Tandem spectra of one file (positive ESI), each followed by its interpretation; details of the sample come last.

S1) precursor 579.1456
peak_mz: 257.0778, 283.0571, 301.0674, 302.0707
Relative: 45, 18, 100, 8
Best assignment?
Composition C28H28NaO12+; not identified further. (p = 0.97). It comes off at 3.5 min.
Peak assignments: 301.0674 C14H14NaO6+; 283.0571 C14H12NaO5+; 257.0778 C13H14NaO4+

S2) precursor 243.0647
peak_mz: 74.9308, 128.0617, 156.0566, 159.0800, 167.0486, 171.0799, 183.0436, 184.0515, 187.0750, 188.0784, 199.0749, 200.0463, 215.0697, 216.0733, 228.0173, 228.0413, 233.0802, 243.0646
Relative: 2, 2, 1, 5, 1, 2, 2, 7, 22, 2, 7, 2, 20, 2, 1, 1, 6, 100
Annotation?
Composition C14H11O4+; not identified further. May be an in-source fragment. (p = 1.00). It comes off at 3.5 min.
Peak assignments: 243.0646 precursor; 215.0697 C13H11O3+ (loss of CO); 199.0749 C13H11O2+ (loss of CO2); 187.0750 C12H11O2+ (loss of C2O2); 184.0515 C12H8O2+•; 183.0436 C12H7O2+ (loss of C2H4O2); 171.0799 C12H11O+ (loss of C2O3); 167.0486 C12H7O+ (loss of C2H4O3); 159.0800 C11H11O+ (loss of C3O3)

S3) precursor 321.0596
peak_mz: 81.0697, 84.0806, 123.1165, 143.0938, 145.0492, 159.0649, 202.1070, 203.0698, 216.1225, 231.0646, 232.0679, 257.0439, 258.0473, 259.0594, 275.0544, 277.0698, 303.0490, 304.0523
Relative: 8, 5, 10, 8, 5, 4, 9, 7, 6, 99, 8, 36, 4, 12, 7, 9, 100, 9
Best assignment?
Likely formula C15H12O8 ([M+H]+, ion C15H13O8+). Class: Benzene and substituted derivatives. (p = 0.97). It comes off at 3.5 min.
Peak assignments: 303.0490 C15H11O7+ (loss of H2O); 277.0698 C14H13O6+ (loss of CO2); 275.0544 C14H11O6+ (loss of CH2O2); 259.0594 C14H11O5+ (loss of CH2O3); 257.0439 C14H9O5+ (loss of CH2O2 + H2O); 231.0646 C13H11O4+ (loss of C2H2O4); 203.0698 C12H11O3+
Ranked candidates for C15H12O8 [M+H]+: alternarian acid, COc1cc(O)c(C(=O)O)c(-c2c(C)cc(C(=O)O)oc2=O)c1 (0.30); Alternatain B, COc1cc(O)c(C(=O)O)c(-c2cc(=O)oc(C(=O)O)c2C)c1 (0.07); COc1cc(O)c(C(=O)O)c(-c2c(C)cc(=O)oc2C(=O)O)c1 (0.04); COc1cc(O)cc(-c2c(C)cc(C(=O)O)oc2=O)c1C(=O)O (0.04); COc1cc(O)c2c(=O)oc(C(=O)O)c(C(C)=CC(=O)O)c2c1 (0.03); other (0.52)

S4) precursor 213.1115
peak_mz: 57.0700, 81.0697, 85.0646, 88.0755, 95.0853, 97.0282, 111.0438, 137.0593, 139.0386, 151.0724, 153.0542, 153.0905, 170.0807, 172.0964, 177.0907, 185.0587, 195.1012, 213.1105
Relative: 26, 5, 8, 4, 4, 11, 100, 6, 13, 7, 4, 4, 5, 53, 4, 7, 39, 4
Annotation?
Likely formula C11H16O4 ([M+H]+, ion C11H17O4+). (p = 0.95). It comes off at 3.5 min.
Peak assignments: 213.1105 precursor; 195.1012 C11H15O3+ (loss of H2O); 177.0907 C11H13O2+ (loss of 2 H2O); 153.0905 C9H13O2+ (loss of C2H4O2); 153.0542 C8H9O3+ (loss of C3H8O); 139.0386 C7H7O3+ (loss of C4H10O); 137.0593 C8H9O2+ (loss of C3H8O2); 111.0438 C6H7O2+; 97.0282 C5H5O2+; 95.0853 C7H11+; 85.0646 C5H9O+; 81.0697 C6H9+; 57.0700 C4H9+

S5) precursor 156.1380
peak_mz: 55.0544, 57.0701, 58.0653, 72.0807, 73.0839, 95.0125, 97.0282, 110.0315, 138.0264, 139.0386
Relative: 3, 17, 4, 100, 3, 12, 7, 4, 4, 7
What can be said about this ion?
Composition C9H18NO+; not identified further. (p = 1.00). It comes off at 3.6 min.
Peak assignments: 72.0807 C4H10N+ (loss of C5H8O); 57.0701 C4H9+ (loss of C5H9NO)
Ranked candidates: Imagabalin, CCCC(C)CC(N)CC(=O)O as [M+H-H2O]+ (0.22); 5-amino-2,6-dimethylhept-2-en-4-one, CC(C)=CC(=O)C(N)C(C)C as [M+H]+ (0.09); 5-amino-2-methyloct-2-en-4-one, CCCC(N)C(=O)C=C(C)C as [M+H]+ (0.04); other (0.65)

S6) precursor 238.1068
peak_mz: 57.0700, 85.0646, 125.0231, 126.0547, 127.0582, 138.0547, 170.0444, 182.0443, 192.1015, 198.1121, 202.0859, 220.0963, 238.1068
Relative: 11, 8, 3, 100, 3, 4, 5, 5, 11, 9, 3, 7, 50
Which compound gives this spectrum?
Likely formula C12H15NO4 ([M+H]+, ion C12H16NO4+). (p = 0.87). It comes off at 3.6 min.
Peak assignments: 238.1068 precursor; 220.0963 C12H14NO3+ (loss of H2O); 192.1015 C11H14NO2+ (loss of CH2O2); 182.0443 C8H8NO4+ (loss of C4H8); 170.0444 C7H8NO4+ (loss of C5H8); 126.0547 C6H8NO2+; 85.0646 C5H9O+; 57.0700 C4H9+
Ranked candidates for C12H15NO4 [M+H]+: CC1=CC(=O)C2(OC2C(=O)CC(C)C)C(=O)N1 (0.41); Fruit rot toxin A, CCC(C)C(=O)C1OC12C(=O)C=C(C)N=C2O (0.14); Isoflavipucine, Cc1cc2c(c(O)n1)OC(C(=O)CC(C)C)O2 (0.08); other (0.37)

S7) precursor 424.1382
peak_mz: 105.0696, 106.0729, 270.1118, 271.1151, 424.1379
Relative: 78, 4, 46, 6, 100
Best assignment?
Unassigned. It comes off at 3.6 min.

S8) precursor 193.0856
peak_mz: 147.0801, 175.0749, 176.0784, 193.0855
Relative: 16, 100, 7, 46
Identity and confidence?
Likely formula C11H12O3 ([M+H]+, ion C11H13O3+). (p = 0.99). It comes off at 3.6 min.
Peak assignments: 193.0855 precursor; 175.0749 C11H11O2+ (loss of H2O); 147.0801 C10H11O+ (loss of CH2O2)
Ranked candidates for C11H12O3 [M+H]+: 5-Methylmellein, Cc1ccc(O)c2c1CC(C)OC2=O (0.13); 8-methoxy-3-methyl-3,4-dihydro-1H-2-benzopyran-1-one, COc1cccc2c1C(=O)OC(C)C2 (0.13); 8-hydroxy-3,7-dimethyl-3,4-dihydroisochromen-1-one, Cc1ccc2c(c1O)C(=O)OC(C)C2 (0.05); 8-hydroxy-3,6-dimethyl-3,4-dihydroisochromen-1-one, Cc1cc(O)c2c(c1)CC(C)OC2=O (0.05); other (0.64)

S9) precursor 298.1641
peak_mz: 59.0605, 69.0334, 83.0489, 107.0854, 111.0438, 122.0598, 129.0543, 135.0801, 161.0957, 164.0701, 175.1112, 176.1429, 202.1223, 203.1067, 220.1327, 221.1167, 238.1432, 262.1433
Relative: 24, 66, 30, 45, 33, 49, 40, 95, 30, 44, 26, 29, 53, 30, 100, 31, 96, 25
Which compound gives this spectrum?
Composition C15H24NO5+; not identified further. (p = 1.00). It comes off at 3.6 min.
Peak assignments: 262.1433 C15H20NO3+ (loss of 2 H2O); 238.1432 C13H20NO3+ (loss of C2H4O2); 221.1167 C13H17O3+ (loss of C2H7NO2); 220.1327 C13H18NO2+ (loss of C2H6O3); 203.1067 C13H15O2+ (loss of C2H9NO3); 202.1223 C13H16NO+ (loss of C2H8O4); 176.1429 C12H18N+; 175.1112 C12H15O+; 164.0701 C9H10NO2+; 161.0957 C11H13O+; 135.0801 C9H11O+; 129.0543 C6H9O3+; 122.0598 C7H8NO+; 111.0438 C6H7O2+; 107.0854 C8H11+; 83.0489 C5H7O+; 69.0334 C4H5O+

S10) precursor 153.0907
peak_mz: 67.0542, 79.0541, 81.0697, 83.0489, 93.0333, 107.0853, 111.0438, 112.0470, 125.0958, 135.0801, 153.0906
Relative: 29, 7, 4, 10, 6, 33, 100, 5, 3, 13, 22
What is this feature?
Composition C9H13O2+; not identified further. (p = 0.99). It comes off at 3.6 min.
Peak assignments: 153.0906 precursor; 135.0801 C9H11O+ (loss of H2O); 111.0438 C6H7O2+ (loss of C3H6); 107.0853 C8H11+ (loss of CH2O2); 93.0333 C6H5O+ (loss of C3H8O); 83.0489 C5H7O+ (loss of C4H6O); 81.0697 C6H9+ (loss of C3H4O2); 79.0541 C6H7+ (loss of C3H6O2); 67.0542 C5H7+ (loss of C4H6O2)

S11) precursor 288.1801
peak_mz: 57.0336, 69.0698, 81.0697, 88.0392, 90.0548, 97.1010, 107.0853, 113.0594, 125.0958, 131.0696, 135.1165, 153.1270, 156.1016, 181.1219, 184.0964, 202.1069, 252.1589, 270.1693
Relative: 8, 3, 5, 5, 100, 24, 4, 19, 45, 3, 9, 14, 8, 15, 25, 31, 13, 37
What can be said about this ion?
Likely formula C14H25NO5 ([M+H]+, ion C14H26NO5+). Class: Carboxylic acids and derivatives. (p = 0.96). It comes off at 3.6 min.
Peak assignments: 270.1693 C14H24NO4+ (loss of H2O); 252.1589 C14H22NO3+ (loss of 2 H2O); 202.1069 C9H16NO4+ (loss of C5H10O); 184.0964 C9H14NO3+; 181.1219 C11H17O2+; 156.1016 C8H14NO2+; 153.1270 C10H17O+; 135.1165 C10H15+; 125.0958 C8H13O+; 113.0594 C6H9O2+; 97.1010 C7H13+; 90.0548 C3H8NO2+; 88.0392 C3H6NO2+; 81.0697 C6H9+; 57.0336 C3H5O+

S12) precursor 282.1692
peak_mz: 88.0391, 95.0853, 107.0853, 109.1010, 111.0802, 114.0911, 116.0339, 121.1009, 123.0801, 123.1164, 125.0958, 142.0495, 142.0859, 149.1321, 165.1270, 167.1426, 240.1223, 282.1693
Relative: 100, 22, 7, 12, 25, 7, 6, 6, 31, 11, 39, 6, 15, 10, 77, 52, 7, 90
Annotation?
Composition C15H24NO4+; not identified further. Class: Carboxylic acids and derivatives. (p = 0.99). It comes off at 3.6 min.
Peak assignments: 282.1693 precursor; 240.1223 C12H18NO4+ (loss of C3H6); 167.1426 C11H19O+; 165.1270 C11H17O+; 149.1321 C11H17+; 142.0859 C7H12NO2+; 142.0495 C6H8NO3+; 125.0958 C8H13O+; 123.1164 C9H15+; 123.0801 C8H11O+; 116.0339 C4H6NO3+; 114.0911 C6H12NO+; 111.0802 C7H11O+; 109.1010 C8H13+; 107.0853 C8H11+; 95.0853 C7H11+; 88.0391 C3H6NO2+

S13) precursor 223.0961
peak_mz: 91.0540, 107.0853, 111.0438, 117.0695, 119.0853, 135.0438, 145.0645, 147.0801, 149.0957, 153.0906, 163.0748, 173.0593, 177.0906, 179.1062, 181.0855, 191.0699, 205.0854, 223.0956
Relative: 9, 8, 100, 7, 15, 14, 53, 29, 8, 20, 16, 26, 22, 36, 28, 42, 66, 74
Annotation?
Composition C12H15O4+; not identified further. (p = 1.00). It comes off at 3.6 min.
Peak assignments: 223.0956 precursor; 205.0854 C12H13O3+ (loss of H2O); 191.0699 C11H11O3+ (loss of CH4O); 181.0855 C10H13O3+ (loss of C2H2O); 179.1062 C11H15O2+ (loss of CO2); 177.0906 C11H13O2+ (loss of CH2O2); 173.0593 C11H9O2+ (loss of CH6O2); 163.0748 C10H11O2+ (loss of C2H4O2); 153.0906 C9H13O2+ (loss of C3H2O2); 149.0957 C10H13O+ (loss of C2H2O3); 147.0801 C10H11O+ (loss of C2H4O3); 145.0645 C10H9O+ (loss of C2H6O3); 135.0438 C8H7O2+ (loss of C4H8O2); 119.0853 C9H11+; 117.0695 C9H9+; 111.0438 C6H7O2+; 107.0853 C8H11+; 91.0540 C7H7+

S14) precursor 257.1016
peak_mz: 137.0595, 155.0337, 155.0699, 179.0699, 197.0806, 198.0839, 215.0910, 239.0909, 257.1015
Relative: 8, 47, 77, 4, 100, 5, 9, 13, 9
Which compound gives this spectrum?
Likely formula C12H16O6 ([M+H]+, ion C12H17O6+). (p = 0.86). It comes off at 3.6 min.
Peak assignments: 257.1015 precursor; 239.0909 C12H15O5+ (loss of H2O); 215.0910 C10H15O5+ (loss of C2H2O); 197.0806 C10H13O4+ (loss of C2H4O2); 155.0699 C8H11O3+; 155.0337 C7H7O4+; 137.0595 C8H9O2+

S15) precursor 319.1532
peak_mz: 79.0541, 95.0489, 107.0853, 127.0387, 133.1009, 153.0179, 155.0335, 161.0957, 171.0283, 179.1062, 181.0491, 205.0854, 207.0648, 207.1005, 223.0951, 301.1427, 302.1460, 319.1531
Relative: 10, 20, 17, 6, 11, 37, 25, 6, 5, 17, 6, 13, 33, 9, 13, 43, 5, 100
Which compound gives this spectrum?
Composition C18H23O5+; not identified further. (p = 1.00). It comes off at 3.6 min.
Peak assignments: 319.1531 precursor; 301.1427 C18H21O4+ (loss of H2O); 223.0951 C12H15O4+ (loss of C6H8O); 207.1005 C12H15O3+; 207.0648 C11H11O4+; 205.0854 C12H13O3+; 181.0491 C9H9O4+; 179.1062 C11H15O2+; 171.0283 C7H7O5+; 161.0957 C11H13O+; 155.0335 C7H7O4+; 153.0179 C7H5O4+; 133.1009 C10H13+; 127.0387 C6H7O3+; 107.0853 C8H11+; 95.0489 C6H7O+; 79.0541 C6H7+

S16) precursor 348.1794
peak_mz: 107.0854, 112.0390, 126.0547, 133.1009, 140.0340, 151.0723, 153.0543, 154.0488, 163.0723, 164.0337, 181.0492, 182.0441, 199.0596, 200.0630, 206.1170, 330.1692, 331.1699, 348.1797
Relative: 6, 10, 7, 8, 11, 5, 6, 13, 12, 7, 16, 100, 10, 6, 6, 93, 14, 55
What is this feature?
Likely formula C19H25NO5 ([M+H]+, ion C19H26NO5+). (p = 0.96). It comes off at 3.7 min.
Peak assignments: 348.1797 precursor; 330.1692 C19H24NO4+ (loss of H2O); 206.1170 C12H16NO2+; 199.0596 C9H11O5+; 182.0441 C8H8NO4+; 181.0492 C9H9O4+; 164.0337 C8H6NO3+; 154.0488 C7H8NO3+; 153.0543 C8H9O3+; 140.0340 C6H6NO3+; 133.1009 C10H13+; 126.0547 C6H8NO2+; 112.0390 C5H6NO2+; 107.0854 C8H11+

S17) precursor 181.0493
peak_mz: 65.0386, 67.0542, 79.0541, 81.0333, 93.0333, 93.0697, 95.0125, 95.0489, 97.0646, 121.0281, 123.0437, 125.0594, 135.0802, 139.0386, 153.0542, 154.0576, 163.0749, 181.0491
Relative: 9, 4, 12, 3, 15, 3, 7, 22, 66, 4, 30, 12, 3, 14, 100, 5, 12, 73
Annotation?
Composition C9H9O4+; not identified further. (p = 1.00) Possibly an in-source product of S16. It comes off at 3.7 min.
Peak assignments: 181.0491 precursor; 153.0542 C8H9O3+ (loss of CO); 139.0386 C7H7O3+ (loss of C2H2O); 125.0594 C7H9O2+ (loss of C2O2); 123.0437 C7H7O2+ (loss of C2H2O2); 121.0281 C7H5O2+ (loss of C2H4O2); 97.0646 C6H9O+ (loss of C3O3); 95.0489 C6H7O+ (loss of C3H2O3); 95.0125 C5H3O2+ (loss of C4H6O2); 93.0333 C6H5O+ (loss of C3H4O3); 79.0541 C6H7+; 65.0386 C5H5+

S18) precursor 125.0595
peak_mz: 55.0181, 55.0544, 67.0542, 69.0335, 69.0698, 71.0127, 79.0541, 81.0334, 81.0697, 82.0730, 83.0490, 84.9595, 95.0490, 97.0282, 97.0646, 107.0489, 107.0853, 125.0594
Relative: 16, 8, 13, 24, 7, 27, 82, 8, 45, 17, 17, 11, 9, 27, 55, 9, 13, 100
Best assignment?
Composition C7H9O2+; not identified further. (p = 0.99). It comes off at 3.7 min.
Peak assignments: 125.0594 precursor; 107.0489 C7H7O+ (loss of H2O); 97.0646 C6H9O+ (loss of CO); 97.0282 C5H5O2+ (loss of C2H4); 95.0490 C6H7O+ (loss of CH2O); 83.0490 C5H7O+ (loss of C2H2O); 81.0697 C6H9+ (loss of CO2); 81.0334 C5H5O+ (loss of C2H4O); 79.0541 C6H7+ (loss of CH2O2); 71.0127 C3H3O2+ (loss of C4H6); 69.0698 C5H9+ (loss of C2O2); 69.0335 C4H5O+ (loss of C3H4O); 67.0542 C5H7+ (loss of C2H2O2); 55.0544 C4H7+ (loss of C3H2O2); 55.0181 C3H3O+ (loss of C4H6O)

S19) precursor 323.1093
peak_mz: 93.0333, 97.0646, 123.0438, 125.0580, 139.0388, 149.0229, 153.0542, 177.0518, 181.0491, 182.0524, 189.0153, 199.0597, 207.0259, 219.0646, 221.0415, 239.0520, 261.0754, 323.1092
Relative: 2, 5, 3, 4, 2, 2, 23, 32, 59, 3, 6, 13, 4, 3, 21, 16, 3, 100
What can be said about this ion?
Likely formula C14H20O7 ([M+Na]+, ion C14H20NaO7+). (p = 0.93). It comes off at 3.7 min.
Peak assignments: 323.1092 precursor; 239.0520 C9H12NaO6+ (loss of C5H8O); 221.0415 C9H10NaO5+; 219.0646 C12H11O4+; 207.0259 C8H8NaO5+; 199.0597 C9H11O5+; 189.0153 C8H6NaO4+; 181.0491 C9H9O4+; 177.0518 C8H10NaO3+; 153.0542 C8H9O3+; 125.0580 C5H10NaO2+; 123.0438 C7H7O2+; 97.0646 C6H9O+

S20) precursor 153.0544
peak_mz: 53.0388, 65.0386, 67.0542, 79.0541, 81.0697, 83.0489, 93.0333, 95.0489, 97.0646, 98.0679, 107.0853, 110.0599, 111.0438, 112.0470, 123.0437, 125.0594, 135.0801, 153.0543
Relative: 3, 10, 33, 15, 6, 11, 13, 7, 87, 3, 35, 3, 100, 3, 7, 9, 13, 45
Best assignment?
Composition C8H9O3+; not identified further. (p = 1.00). It comes off at 3.7 min.
Peak assignments: 153.0543 precursor; 125.0594 C7H9O2+ (loss of CO); 123.0437 C7H7O2+ (loss of CH2O); 111.0438 C6H7O2+ (loss of C2H2O); 97.0646 C6H9O+ (loss of C2O2); 95.0489 C6H7O+ (loss of C2H2O2); 93.0333 C6H5O+ (loss of C2H4O2); 83.0489 C5H7O+ (loss of C3H2O2); 81.0697 C6H9+ (loss of C2O3); 79.0541 C6H7+ (loss of C2H2O3); 67.0542 C5H7+ (loss of C3H2O3); 65.0386 C5H5+ (loss of C3H4O3)

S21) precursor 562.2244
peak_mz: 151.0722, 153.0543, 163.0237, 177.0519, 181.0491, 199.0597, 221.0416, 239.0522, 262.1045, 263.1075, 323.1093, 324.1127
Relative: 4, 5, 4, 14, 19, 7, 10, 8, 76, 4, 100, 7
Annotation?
No confident match or formula. It comes off at 3.7 min.

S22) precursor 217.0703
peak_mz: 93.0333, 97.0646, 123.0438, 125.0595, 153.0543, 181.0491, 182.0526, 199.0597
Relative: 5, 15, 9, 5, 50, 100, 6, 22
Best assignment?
Likely formula C9H12O6 ([M+H]+, ion C9H13O6+). (p = 0.98). It comes off at 3.7 min.
Peak assignments: 199.0597 C9H11O5+ (loss of H2O); 181.0491 C9H9O4+ (loss of 2 H2O); 153.0543 C8H9O3+ (loss of CH2O2 + H2O); 125.0595 C7H9O2+ (loss of C2H4O4); 123.0438 C7H7O2+ (loss of C2H6O4); 97.0646 C6H9O+; 93.0333 C6H5O+

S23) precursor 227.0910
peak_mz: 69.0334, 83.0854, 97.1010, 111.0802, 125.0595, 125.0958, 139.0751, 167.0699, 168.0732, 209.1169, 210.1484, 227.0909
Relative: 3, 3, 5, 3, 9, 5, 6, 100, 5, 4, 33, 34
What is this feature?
Likely formula C11H14O5 ([M+H]+, ion C11H15O5+). (p = 0.99). It comes off at 3.7 min.
Peak assignments: 227.0909 precursor; 167.0699 C9H11O3+ (loss of C2H4O2); 139.0751 C8H11O2+ (loss of C3H4O3); 125.0958 C8H13O+; 125.0595 C7H9O2+; 97.1010 C7H13+
Ranked candidates for C11H14O5 [M+H]+: Papyracillic acid A, C=C1C(C)C(C)(O)OC12OC(=O)C=C2OC (0.10); CCC(OC(C)=O)c1cc(OC)cc(=O)o1 (in silico) (0.05); COc1cc(CC(C)OC(C)=O)oc(=O)c1 (in silico) (0.04); other (0.81)

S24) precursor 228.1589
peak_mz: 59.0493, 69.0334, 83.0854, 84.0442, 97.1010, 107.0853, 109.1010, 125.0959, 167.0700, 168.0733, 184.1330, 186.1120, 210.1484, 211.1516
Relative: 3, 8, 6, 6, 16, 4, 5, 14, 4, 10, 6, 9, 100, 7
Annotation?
Likely formula C12H21NO3 ([M+H]+, ion C12H22NO3+). (p = 0.76). It comes off at 3.7 min.
Peak assignments: 210.1484 C12H20NO2+ (loss of H2O); 186.1120 C9H16NO3+ (loss of C3H6); 184.1330 C10H18NO2+ (loss of C2H4O); 125.0959 C8H13O+; 109.1010 C8H13+; 97.1010 C7H13+; 84.0442 C4H6NO+; 83.0854 C6H11+; 69.0334 C4H5O+

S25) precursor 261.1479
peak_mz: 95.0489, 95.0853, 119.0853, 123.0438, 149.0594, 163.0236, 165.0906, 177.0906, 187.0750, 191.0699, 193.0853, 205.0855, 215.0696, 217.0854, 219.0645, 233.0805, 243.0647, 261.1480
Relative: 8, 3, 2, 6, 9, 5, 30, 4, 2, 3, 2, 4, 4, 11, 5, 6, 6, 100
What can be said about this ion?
Composition C16H21O3+; not identified further. (p = 0.99). It comes off at 3.7 min.
Peak assignments: 261.1480 precursor; 217.0854 C13H13O3+ (loss of C3H8); 205.0855 C12H13O3+ (loss of C4H8); 193.0853 C11H13O3+ (loss of C5H8); 191.0699 C11H11O3+ (loss of C5H10); 187.0750 C12H11O2+ (loss of C4H10O); 177.0906 C11H13O2+ (loss of C5H8O); 165.0906 C10H13O2+ (loss of C6H8O); 149.0594 C9H9O2+; 123.0438 C7H7O2+; 119.0853 C9H11+; 95.0853 C7H11+; 95.0489 C6H7O+

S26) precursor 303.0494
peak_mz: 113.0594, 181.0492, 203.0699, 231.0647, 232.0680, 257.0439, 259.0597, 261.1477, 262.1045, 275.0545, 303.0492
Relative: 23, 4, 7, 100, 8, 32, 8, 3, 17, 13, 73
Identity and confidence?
Composition C15H11O7+; not identified further. (p = 1.00). It comes off at 3.7 min.
Peak assignments: 303.0492 precursor; 275.0545 C14H11O6+ (loss of CO); 259.0597 C14H11O5+ (loss of CO2); 257.0439 C14H9O5+ (loss of CH2O2); 231.0647 C13H11O4+ (loss of C2O3); 203.0699 C12H11O3+ (loss of C3O4)

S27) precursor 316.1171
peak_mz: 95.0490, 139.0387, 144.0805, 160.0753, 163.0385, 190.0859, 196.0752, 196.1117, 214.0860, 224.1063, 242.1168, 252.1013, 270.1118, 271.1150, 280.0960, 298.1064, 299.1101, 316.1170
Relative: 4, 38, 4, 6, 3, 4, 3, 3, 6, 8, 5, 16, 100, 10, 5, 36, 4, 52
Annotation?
Likely formula C17H17NO5 ([M+H]+, ion C17H18NO5+). (p = 0.91). It comes off at 3.7 min.
Peak assignments: 316.1170 precursor; 298.1064 C17H16NO4+ (loss of H2O); 280.0960 C17H14NO3+ (loss of 2 H2O); 270.1118 C16H16NO3+ (loss of CH2O2); 252.1013 C16H14NO2+ (loss of CH2O2 + H2O); 242.1168 C15H16NO2+ (loss of C2H2O3); 224.1063 C15H14NO+ (loss of C2H4O4); 214.0860 C13H12NO2+; 160.0753 C10H10NO+; 144.0805 C10H10N+; 139.0387 C7H7O3+; 95.0490 C6H7O+

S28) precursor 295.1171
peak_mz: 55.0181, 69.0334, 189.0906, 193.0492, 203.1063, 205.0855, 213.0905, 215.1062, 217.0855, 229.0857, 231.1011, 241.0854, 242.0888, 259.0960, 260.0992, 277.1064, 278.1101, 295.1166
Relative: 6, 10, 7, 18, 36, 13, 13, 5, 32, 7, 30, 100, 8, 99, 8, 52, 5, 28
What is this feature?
Composition C15H19O6+; not identified further. (p = 1.00). It comes off at 3.7 min.
Peak assignments: 295.1166 precursor; 277.1064 C15H17O5+ (loss of H2O); 259.0960 C15H15O4+ (loss of 2 H2O); 241.0854 C15H13O3+ (loss of 3 H2O); 231.1011 C14H15O3+ (loss of CH2O2 + H2O); 229.0857 C14H13O3+ (loss of CH6O3); 217.0855 C13H13O3+ (loss of C2H6O3); 215.1062 C14H15O2+ (loss of CH4O4); 213.0905 C14H13O2+ (loss of CH6O4); 205.0855 C12H13O3+ (loss of C3H6O3); 203.1063 C13H15O2+ (loss of C2H4O4); 193.0492 C10H9O4+; 189.0906 C12H13O2+; 69.0334 C4H5O+; 55.0181 C3H3O+

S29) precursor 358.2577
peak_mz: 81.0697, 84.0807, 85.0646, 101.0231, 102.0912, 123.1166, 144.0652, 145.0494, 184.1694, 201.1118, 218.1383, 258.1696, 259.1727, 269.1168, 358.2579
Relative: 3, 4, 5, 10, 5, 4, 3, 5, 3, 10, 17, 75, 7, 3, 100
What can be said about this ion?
Likely formula C19H35NO5 ([M+H]+, ion C19H36NO5+). (p = 0.99). It comes off at 3.7 min.
Peak assignments: 358.2579 precursor; 258.1696 C13H24NO4+; 218.1383 C10H20NO4+; 201.1118 C10H17O4+; 184.1694 C11H22NO+; 145.0494 C6H9O4+; 123.1166 C9H15+; 102.0912 C5H12NO+; 101.0231 C4H5O3+; 85.0646 C5H9O+; 84.0807 C5H10N+
Ranked candidates for C19H35NO5 [M+H]+: CCCCOC(=O)CCC(=O)OCCN1C(C)(C)CC(O)CC1(C)C (in silico) (0.20); CC(C)COC(=O)CCC(=O)OCCN1C(C)(C)CC(O)CC1(C)C (in silico) (0.03); other (0.77)

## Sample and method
Source: Alternaria
Mass spectrometer: Q Exactive
Extract: ethyl acetate
Time: 3 weeks
Material: fungal culture extract
Method: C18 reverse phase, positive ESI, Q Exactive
Project: Chemical and Genetic Fungal Diversity
